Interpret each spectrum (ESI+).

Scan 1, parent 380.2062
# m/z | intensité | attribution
131.0490 | 5 | C9H7O+
137.0595 | 13 | C8H9O2+
163.0751 | 40 | C10H11O2+
177.0907 | 100 | C11H13O2+
178.0942 | 5 | 
195.1014 | 6 | C11H15O3+ (C9H15NO3 lost)
Identity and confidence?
Ion C20H30NO6+, likely [M+NH4]+ of C20H26O6; structure open. Eluted at 9.4 min.

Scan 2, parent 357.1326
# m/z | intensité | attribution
118.0778 | 20 | C9H10+•
137.0595 | 70 | C8H9O2+
161.0958 | 100 | C11H13O+ (C9H8O5 lost)
175.0751 | 33 | C11H11O2+ (C9H10O4 lost)
176.1197 | 28 | C12H16O+•
177.0906 | 43 | C11H13O2+ (C9H8O4 lost)
203.0702 | 37 | C12H11O3+ (C8H10O3 lost)
249.1844 | 75 | 
250.1880 | 23 | 
310.0698 | 18 | 
Identity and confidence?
Ion formula C20H21O6+; adduct and structure open. Eluted at 9.4 min.
Structure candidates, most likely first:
Pluviatilol, COc1cc(C2OCC3C(c4ccc5c(c4)OCO5)OCC23)ccc1O as [M+H]+ (8%)
6-hydroxypinoresinol, COc1cc(C2OCC3C2COC3(O)c2ccc(O)c(OC)c2)ccc1O as [M+H-H2O]+ (4%)
Balanophonin, COc1cc(C2Oc3c(OC)cc(C=CC=O)cc3C2CO)ccc1O as [M+H]+ (4%)
not listed (84%)

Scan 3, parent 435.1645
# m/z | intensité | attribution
107.0492 | 14 | C7H7O+
167.0701 | 72 | C9H11O3+
173.0598 | 6 | C11H9O2+
181.0493 | 100 | C9H9O4+
182.0533 | 7 | 
187.0753 | 9 | C12H11O2+
201.0544 | 8 | C12H9O3+
205.0861 | 7 | C12H13O3+
221.0811 | 9 | C12H13O4+
233.0806 | 56 | C13H13O4+
What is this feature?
Ion C22H27O9+, likely [M+H]+ of C22H26O9; structure open. Eluted at 9.4 min.
Structure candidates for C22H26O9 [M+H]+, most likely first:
Ciwujiatone, COc1cc(C(=O)C2COC(c3cc(OC)c(O)c(OC)c3)C2CO)cc(OC)c1O (45%)
COc1cc(C2OCC3C2COC3(O)c2cc(OC)c(O)c(OC)c2)cc(OC)c1O (in silico) (3%)
not listed (52%)

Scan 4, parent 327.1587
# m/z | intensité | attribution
75.0260 | 15 | 
98.9840 | 81 | 
121.0650 | 6 | C8H9O+
133.0647 | 30 | C9H9O+ (C11H14O3 lost)
137.0595 | 100 | C8H9O2+ (C12H14O2 lost)
151.0397 | 5 | C8H7O3+ (C12H16O lost)
151.0758 | 7 | C9H11O2+ (C11H12O2 lost)
163.0750 | 56 | C10H11O2+ (C10H12O2 lost)
177.0912 | 22 | C11H13O2+ (C9H10O2 lost)
222.0393 | 5 | 
What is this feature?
Ion formula C20H23O4+; adduct and structure open. Eluted at 9.4 min.
Structure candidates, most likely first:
Secoisolariciresinol, COc1cc(CC(CO)C(CO)Cc2ccc(O)c(OC)c2)ccc1O as [M+H-2H2O]+ (30%)
CC=Cc1cc(OC)c2c(c1)C(C)C(c1ccc(O)c(OC)c1)O2 as [M+H]+ (5%)
not listed (65%)

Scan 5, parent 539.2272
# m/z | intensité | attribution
107.0491 | 5 | C7H7O+
137.0596 | 100 | C8H9O2+
163.0753 | 27 | C10H11O2+
187.0747 | 4 | C12H11O2+
195.0647 | 9 | C10H11O4+
204.0773 | 6 | 
289.0855 | 10 | C19H13O3+
297.1118 | 5 | C18H17O4+
321.1125 | 12 | C20H17O4+
340.1294 | 9 | 
Identity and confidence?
Ion formula C30H35O9+; adduct and structure open. Eluted at 9.4 min.

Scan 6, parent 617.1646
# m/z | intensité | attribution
123.0438 | 20 | C7H7O2+
147.0437 | 5 | C9H7O2+
165.0541 | 4 | C9H9O3+
301.0699 | 4 | C16H13O6+
313.0700 | 68 | C17H13O6+
314.0734 | 5 | 
325.0697 | 100 | C18H13O6+
326.0730 | 10 | 
What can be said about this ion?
Ion formula C33H29O12+; adduct and structure open. Eluted at 9.4 min.

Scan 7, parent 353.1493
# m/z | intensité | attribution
70.0287 | 16 | C3H4NO+
107.0492 | 23 | C7H7O+
137.0595 | 63 | C8H9O2+
138.0634 | 5 | 
161.0602 | 14 | C10H9O2+ (C10H12N2O2 lost)
163.0755 | 16 | C10H11O2+ (C10H10N2O2 lost)
167.0701 | 100 | C9H11O3+ (C11H10N2O lost)
168.0737 | 15 | 
336.1231 | 5 | C20H18NO4+ (NH3 lost)
353.1489 | 22 | C20H21N2O4+ precursor
What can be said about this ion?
Ion formula C20H21N2O4+; adduct and structure open. Eluted at 9.4 min.

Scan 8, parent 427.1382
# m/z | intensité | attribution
123.0438 | 100 | C7H7O2+
137.0596 | 64 | C8H9O2+
139.0389 | 35 | C7H7O3+
147.0442 | 31 | C9H7O2+
151.0388 | 84 | C8H7O3+
165.0186 | 26 | C8H5O4+
165.0547 | 68 | C9H9O3+
207.0659 | 22 | C11H11O4+
285.0758 | 23 | C16H13O5+ (C7H10O3 lost)
303.0871 | 65 | C16H15O6+ (C7H8O2 lost)
Which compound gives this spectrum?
Ion C23H23O8+, likely [M+H]+ of C23H22O8; structure open. Eluted at 9.4 min.

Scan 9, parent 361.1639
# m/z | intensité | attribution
151.0750 | 21 | C9H11O2+
157.0647 | 25 | C11H9O+
161.0595 | 27 | C10H9O2+
163.0750 | 29 | C10H11O2+ (C10H14O4 lost)
167.0701 | 50 | C9H11O3+ (C11H14O3 lost)
181.0856 | 100 | C10H13O3+ (C10H12O3 lost)
189.0907 | 74 | C12H13O2+ (C8H12O4 lost)
225.0907 | 24 | C15H13O2+ (C5H12O4 lost)
257.1168 | 25 | C16H17O3+ (C4H8O3 lost)
285.1115 | 30 | C17H17O4+ (C3H8O2 lost)
Best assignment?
Ion formula C20H25O6+; adduct and structure open. Eluted at 9.5 min.

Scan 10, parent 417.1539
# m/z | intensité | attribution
137.0596 | 9 | C8H9O2+
167.0700 | 100 | C9H11O3+
173.0599 | 25 | C11H9O2+
181.0486 | 28 | C9H9O4+
191.0696 | 23 | C11H11O3+
205.0858 | 4 | C12H13O3+
217.0855 | 39 | C13H13O3+
233.0807 | 5 | C13H13O4+ (C9H12O4 lost)
267.0644 | 6 | C16H11O4+ (C6H14O4 lost)
333.6565 | 4 | 
Annotation?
Ion formula C22H25O8+; adduct and structure open. Likely class: Furanoid lignans. Eluted at 9.5 min.
Structure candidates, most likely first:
Ciwujiatone, COc1cc(C(=O)C2COC(c3cc(OC)c(O)c(OC)c3)C2CO)cc(OC)c1O as [M+H-H2O]+ (24%)
COc1cc(C2OCC3C(c4cc(OC)c5c(c4)OCO5)OCC23)cc(OC)c1O as [M+H]+ (14%)
COc1cc(C2OCC3C(c4cc(OC)c(O)c(OC)c4)OCC23)cc(C=O)c1O as [M+H]+ (7%)
not listed (55%)

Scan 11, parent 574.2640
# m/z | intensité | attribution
137.0594 | 100 | C8H9O2+
151.0755 | 35 | C9H11O2+
161.0596 | 32 | C10H9O2+
163.0751 | 29 | C10H11O2+
175.0752 | 18 | C11H11O2+
189.0907 | 53 | C12H13O2+
207.1012 | 42 | C12H15O3+
219.1005 | 25 | C13H15O3+
297.1120 | 42 | C18H17O4+
311.1248 | 19 | 
What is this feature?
Ion C30H40NO10+, likely [M+NH4]+ of C30H36O10; structure open. Eluted at 9.5 min.
Structure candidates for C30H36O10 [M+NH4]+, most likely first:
COc1cc(C(O)C(CO)Oc2ccc(C3Oc4c(OC)cc(CCCO)cc4C3CO)cc2OC)ccc1O (19%)
not listed (81%)

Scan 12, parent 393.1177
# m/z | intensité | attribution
137.0597 | 33 | C8H9O2+
149.0234 | 24 | C8H5O3+
150.0266 | 16 | 
151.0390 | 100 | C8H7O3+
153.0543 | 21 | C8H9O3+
167.0701 | 55 | C9H11O3+
175.0748 | 26 | C11H11O2+
178.0623 | 58 | C10H10O3+•
192.0776 | 25 | C11H12O3+•
197.0447 | 42 | C9H9O5+ (C10H12O4 lost)
What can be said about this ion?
Ion C19H21O9+, likely [M+H]+ of C19H20O9; structure open. Eluted at 9.5 min.

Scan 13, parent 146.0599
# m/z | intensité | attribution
91.0540 | 8 | C7H7+ (C2HNO lost)
100.0754 | 18 | 
103.9554 | 22 | 
105.9536 | 44 | 
118.0649 | 100 | C8H8N+ (CO lost)
119.0493 | 8 | C8H7O+ (HCN lost)
119.0682 | 6 | 
121.9658 | 7 | 
123.9641 | 15 | 
146.0598 | 47 | C9H8NO+ precursor
Identity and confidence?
Ion formula C9H8NO+; adduct and structure open. Eluted at 9.5 min.

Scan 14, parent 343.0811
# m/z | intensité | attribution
75.0260 | 9 | 
123.0437 | 15 | C7H7O2+
147.0442 | 11 | C9H7O2+ (C9H8O5 lost)
151.0391 | 9 | C8H7O3+ (C10H8O4 lost)
163.0751 | 9 | C10H11O2+ (C8H4O5 lost)
191.0335 | 100 | C10H7O4+ (C8H8O3 lost)
221.0443 | 9 | C11H9O5+ (C7H6O2 lost)
222.0398 | 8 | 
268.0613 | 12 | 
296.0564 | 9 | 
Annotation?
Ion C18H15O7+, likely [M+H]+ of C18H14O7; structure open. Likely class: Flavonoids. Eluted at 9.6 min.
Structure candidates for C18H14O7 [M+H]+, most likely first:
O=c1ccc2c(O)cc3c(c2o1)CC(O)C(c1ccc(O)c(O)c1)O3 (10%)
Phyllocoumarin, O=c1ccc2c3c(c(O)cc2o1)CC(O)C(c1ccc(O)c(O)c1)O3 (5%)
O=c1ccoc2cc(O)c3c(c12)OC(c1ccc(O)c(O)c1)C(O)C3 (4%)
not listed (81%)

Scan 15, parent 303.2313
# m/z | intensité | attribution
69.0698 | 13 | C5H9+
81.0696 | 4 | C6H9+
95.0853 | 12 | C7H11+
109.1013 | 5 | C8H13+ (C12H18O2 lost)
111.1169 | 12 | C8H15+ (C12H16O2 lost)
119.0854 | 18 | C9H11+ (C11H20O2 lost)
133.1011 | 6 | C10H13+ (C10H18O2 lost)
137.0595 | 100 | C8H9O2+ (C12H22 lost)
147.1168 | 5 | C11H15+ (C9H16O2 lost)
303.2311 | 6 | C20H31O2+ precursor
Annotation?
Ion formula C20H31O2+; adduct and structure open. Eluted at 9.6 min.

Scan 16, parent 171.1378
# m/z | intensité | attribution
69.0696 | 22 | C5H9+ (C5H10O2 lost)
89.0706 | 18 | 
93.0697 | 20 | C7H9+ (C3H10O2 lost)
95.0853 | 42 | C7H11+ (C3H8O2 lost)
107.0854 | 27 | C8H11+ (C2H8O2 lost)
109.1011 | 100 | C8H13+ (C2H6O2 lost)
125.0959 | 15 | C8H13O+ (C2H6O lost)
130.9661 | 17 | 
135.1166 | 30 | C10H15+ (2 H2O lost)
153.1273 | 29 | C10H17O+ (H2O lost)
What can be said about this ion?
Ion C10H19O2+, likely [M+H]+ of C10H18O2; structure open. Eluted at 9.6 min.

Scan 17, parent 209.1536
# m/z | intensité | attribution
121.1011 | 10 | C9H13+ (C4H8O2 lost)
125.1072 | 11 | 
149.0596 | 10 | 
149.0960 | 12 | C10H13O+ (C3H8O lost)
149.1323 | 9 | C11H17+ (C2H4O2 lost)
165.1273 | 100 | C11H17O+ (C2H4O lost)
166.1306 | 7 | 
177.0544 | 12 | 
194.0209 | 11 | 
209.1516 | 19 | C13H21O2+ precursor
Best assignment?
Ion formula C13H21O2+; adduct and structure open. Eluted at 9.6 min.

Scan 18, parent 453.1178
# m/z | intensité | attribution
123.0439 | 66 | C7H7O2+
133.0645 | 27 | C9H9O+
161.0596 | 82 | C10H9O2+
167.0700 | 42 | C9H11O3+
191.0336 | 100 | C10H7O4+
209.0810 | 26 | C11H13O4+
263.0698 | 28 | C17H11O3+ (C7H10O6 lost)
269.0809 | 23 | C16H13O4+ (C8H8O5 lost)
281.0784 | 30 | 
301.0691 | 53 | C16H13O6+ (C8H8O3 lost)
What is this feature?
Ion C24H21O9+, likely [M+H]+ of C24H20O9; structure open. Eluted at 9.6 min.
Structure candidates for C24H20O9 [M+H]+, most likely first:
Cinchonain-Ib, O=C1CC(c2ccc(O)c(O)c2)c2c(cc(O)c3c2OC(c2ccc(O)c(O)c2)C(O)C3)O1 (34%)
cinchonain Id, O=C1CC(c2ccc(O)c(O)c2)c2c(O)cc3c(c2O1)CC(O)C(c1ccc(O)c(O)c1)O3 (11%)
O=C1CC(c2ccc(O)c(O)c2)c2c(cc3c(c2O)CC(O)C(c2ccc(O)c(O)c2)O3)O1 (3%)
not listed (52%)

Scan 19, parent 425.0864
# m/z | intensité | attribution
123.0436 | 4 | C7H7O2+
137.0600 | 3 | 
147.0441 | 4 | 
167.0703 | 11 | 
181.0492 | 4 | 
271.0593 | 31 | C15H11O5+ (C7H6O4 lost)
273.0389 | 100 | C14H9O6+ (C8H8O3 lost)
274.0435 | 10 | 
425.0900 | 3 | C22H17O9+ precursor
Which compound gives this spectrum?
Ion C22H17O9+, likely [M+H]+ of C22H16O9; structure open. Eluted at 9.6 min.
Structure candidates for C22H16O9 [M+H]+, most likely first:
O=c1oc2cc(O)c3c(c2c2cc(O)c(O)cc12)OC(c1ccc(O)c(O)c1)C(O)C3 (35%)
not listed (65%)

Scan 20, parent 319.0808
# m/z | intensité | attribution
119.0488 | 4 | C8H7O+
123.0439 | 18 | C7H7O2+ (C9H8O5 lost)
147.0439 | 26 | C9H7O2+ (C7H8O5 lost)
165.0545 | 11 | C9H9O3+ (C7H6O4 lost)
167.0337 | 100 | C8H7O4+ (C8H8O3 lost)
168.0371 | 4 | 
179.0338 | 4 | C9H7O4+ (C7H8O3 lost)
Identity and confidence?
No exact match. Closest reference: 3`,4,4`,5,7-Pentahydroxyflavan, Oc1cc(O)c2c(c1)OC(c1ccc(O)c(O)c1)CC2O ([M+H]+ 291.0863), shifted by +27.9949 (+CO). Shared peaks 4, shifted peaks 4. Likely C16H14O7, observed as [M+H]+. The formula is firmer than the structure. Eluted at 9.6 min.

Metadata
Listed for the study as a whole: Aspergillaceae sp., Meruliaceae sp.
Mass spectrometer: Q Exactive Plus
Material: unwetted wood shavings
Extract: 50/50 methanol/water
Data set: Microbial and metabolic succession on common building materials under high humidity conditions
